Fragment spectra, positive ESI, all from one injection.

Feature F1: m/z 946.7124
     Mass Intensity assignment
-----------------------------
  264.268       100 C18H34N+
  604.600        51 C40H78NO2+
  928.705        23 C52H98NO12+ loss of H2O
  586.591        15 C40H76NO+
  282.279        13 C18H36NO+
  518.474        10
  477.040         9
  861.550         8
  252.267         8 C17H34N+
  665.246         8
  296.775         7
  109.101         7  C8H13+
  275.736         6
  248.806         6
  133.085         6
  172.894         5
  144.000         5
  122.158         5
Call: Ion C52H100NO13+, likely [M+H]+ of C52H99NO13; structure open. Class: Sphingolipids. Estimated probability 0.95. Observed at 8.9 min. CE 35.

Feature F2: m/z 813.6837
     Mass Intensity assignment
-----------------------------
  184.073       100 C5H15NO4P+
  124.999         6 C2H6O4P+
  813.685         6 precursor
   89.059         4
  133.086         4
  177.112         2
Call: Ion C47H94N2O6P+, likely [M+H]+ of C47H93N2O6P; structure open. Class: Sphingolipids. Estimated probability 0.94. Observed at 8.9 min. CE 35.

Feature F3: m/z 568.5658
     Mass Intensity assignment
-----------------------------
  550.555       100 C36H72NO2+ loss of H2O
   89.059        27
  284.294        27 C18H38NO+
  568.565        23 precursor
  133.085        19
  177.112        11
  228.232        11 C14H30NO+
  266.284        10 C18H36N+
  340.357        10 C22H46NO+
  532.543         7 C36H70NO+ loss of 2 H2O
   73.028         6 C3H5O2+
  210.221         6 C14H28N+
   95.085         6  C7H11+
   87.044         6 C4H7O2+
   81.070         5   C6H9+
  327.200         4
  109.101         4  C8H13+
  256.263         4 C16H34NO+
   85.101         4
   97.101         4
  551.453         4
  312.326         3
  302.305         3
   78.873         3
  111.116         3
  283.175         3
  246.242         3
  259.070         3
Call: Ion C36H74NO3+, likely [M+H]+ of C36H73NO3; structure open. Estimated probability 0.99. Observed at 8.9 min. CE 35.

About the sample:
Sample origin: Homo sapiens
Mass spectrometer: Obitrap ID-X Tribrid
Run details: decomposition stage: Skeletonised; clinical group: deceased body donor; method: reversed-phase C18, positive ESI, lipidomics; material: tibial bone; time: 219 days post-mortem
Title: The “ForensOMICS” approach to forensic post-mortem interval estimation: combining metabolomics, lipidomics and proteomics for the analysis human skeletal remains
